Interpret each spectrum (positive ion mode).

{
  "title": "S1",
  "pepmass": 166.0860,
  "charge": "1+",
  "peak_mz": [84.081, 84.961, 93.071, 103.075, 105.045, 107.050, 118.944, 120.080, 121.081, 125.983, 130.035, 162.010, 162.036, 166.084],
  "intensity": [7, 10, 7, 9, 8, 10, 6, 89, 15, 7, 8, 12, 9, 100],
  "annotation": ["C5H10N+ (loss of C4H2O2)", "", "C7H9+ (loss of C2H3NO2)", "", "", "C7H7O+ (loss of C2H5NO)", "", "C8H10N+ (loss of CH2O2)", "", "", "", "", "", "precursor"]
}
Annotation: The ion is C9H12NO2+. Retention time: 0.8 min.
Candidates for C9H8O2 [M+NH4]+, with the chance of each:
  Cinnamic acid, O=C(O)C=Cc1ccccc1, p=22%
  none of these, p=78%

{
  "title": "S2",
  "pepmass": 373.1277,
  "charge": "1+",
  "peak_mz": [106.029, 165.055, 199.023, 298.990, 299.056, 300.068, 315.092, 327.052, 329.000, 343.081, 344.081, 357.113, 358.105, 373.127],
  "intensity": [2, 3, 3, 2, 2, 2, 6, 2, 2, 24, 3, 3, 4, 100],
  "annotation": ["", "C9H9O3+", "C8H7O6+ (loss of C12H14O)", "", "C16H11O6+ (loss of C4H10O)", "", "", "", "", "C18H15O7+ (loss of C2H6)", "", "", "", "precursor"]
}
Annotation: C20H21O7+; most likely C20H20O7 as [M+H]+. No structure assigned. Retention time: 4.5 min.

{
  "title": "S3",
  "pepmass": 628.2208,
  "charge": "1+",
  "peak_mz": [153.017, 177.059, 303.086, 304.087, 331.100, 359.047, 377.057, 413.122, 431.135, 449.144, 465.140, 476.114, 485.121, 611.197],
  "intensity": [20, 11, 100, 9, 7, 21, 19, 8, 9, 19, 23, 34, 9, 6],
  "annotation": ["C7H5O4+", "", "C16H15O6+", "", "C14H19O9+", "", "C10H17O15+", "", "", "C22H25O10+ (loss of C6H13NO5)", "", "", "", "C28H35O15+ (loss of NH3)"]
}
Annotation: The ion is C28H38NO15+. Retention time: 2.8 min.

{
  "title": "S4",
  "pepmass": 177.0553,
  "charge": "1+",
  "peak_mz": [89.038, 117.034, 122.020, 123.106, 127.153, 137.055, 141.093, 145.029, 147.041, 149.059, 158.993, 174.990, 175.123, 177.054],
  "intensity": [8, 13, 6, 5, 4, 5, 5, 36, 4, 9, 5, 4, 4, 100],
  "annotation": ["C7H5+ (loss of C3H4O3)", "C8H5O+ (loss of C2H4O2)", "", "", "", "", "", "C9H5O2+ (loss of CH4O)", "", "C9H9O2+ (loss of CO)", "", "", "", "precursor"]
}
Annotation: C10H9O3+; most likely C10H8O3 as [M+H]+. No structure assigned. Retention time: 1.5 min.

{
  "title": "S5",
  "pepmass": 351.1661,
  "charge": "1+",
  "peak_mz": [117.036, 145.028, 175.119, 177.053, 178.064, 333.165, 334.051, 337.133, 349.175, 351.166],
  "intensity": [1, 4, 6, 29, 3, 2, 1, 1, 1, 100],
  "annotation": ["", "C9H5O2+", "C6H15N4O2+ (loss of C10H8O3)", "C10H9O3+ (loss of C6H14N4O2)", "C13H8N+ (loss of C3H15N3O5)", "", "", "", "", "precursor"]
}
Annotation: C16H23N4O5+; most likely C16H22N4O5 as [M+H]+. No structure assigned. Class: Carboxylic acids and derivatives. Retention time: 1.5 min.
Candidates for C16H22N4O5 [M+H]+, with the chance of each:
  COc1cc(C=CC(=O)NC(CCCNC(=N)N)C(=O)O)ccc1O (in silico), p=20%
  COc1ccc(C=CC(=O)NC(CCCN=C(N)N)C(=O)O)cc1O, p=6%
  none of these, p=74%

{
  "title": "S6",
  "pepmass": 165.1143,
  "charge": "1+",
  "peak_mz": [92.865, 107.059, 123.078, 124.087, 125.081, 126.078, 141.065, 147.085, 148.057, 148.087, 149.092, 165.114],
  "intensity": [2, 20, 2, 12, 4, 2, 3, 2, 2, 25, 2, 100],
  "annotation": ["", "C6H7N2+ (loss of C2H6N2)", "", "C6H10N3+ (loss of C2H3N)", "C5H9N4+ (loss of C3H4)", "", "", "", "", "C8H10N3+ (loss of NH3)", "", "precursor"]
}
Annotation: The ion is C8H13N4+. Retention time: 14.6 min.

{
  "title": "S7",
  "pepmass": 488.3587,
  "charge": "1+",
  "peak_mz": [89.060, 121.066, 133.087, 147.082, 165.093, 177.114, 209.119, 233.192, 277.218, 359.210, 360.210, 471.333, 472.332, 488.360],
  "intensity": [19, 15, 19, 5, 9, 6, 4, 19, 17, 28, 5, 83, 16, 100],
  "annotation": ["", "C8H9O+", "", "", "", "", "", "", "", "", "", "C26H47O7+ (loss of NH3)", "", "precursor"]
}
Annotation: The ion is C26H50NO7+. Class: Benzene and substituted derivatives. Retention time: 14.2 min.

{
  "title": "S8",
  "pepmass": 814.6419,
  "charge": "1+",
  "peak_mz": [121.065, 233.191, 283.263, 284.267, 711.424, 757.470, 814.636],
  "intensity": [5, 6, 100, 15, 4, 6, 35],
  "annotation": ["C8H9O+", "", "C18H35O2+", "", "", "", "precursor"]
}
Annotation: C46H88NO10+; most likely C46H84O10 as [M+NH4]+. No structure assigned. Retention time: 13.6 min.
Candidates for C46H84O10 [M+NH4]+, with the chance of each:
  CCCCCCCCCCCCCCCC(=O)OCCOCCOCCOCCOCCOCCOCCOCCOc1ccc(CCCCCCCC)cc1, p=45%
  none of these, p=55%

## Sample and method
Species: Citrus sinensis
Mass spectrometer: maXis 4G
Material: leaf
Extract: ethanol (100%)
Data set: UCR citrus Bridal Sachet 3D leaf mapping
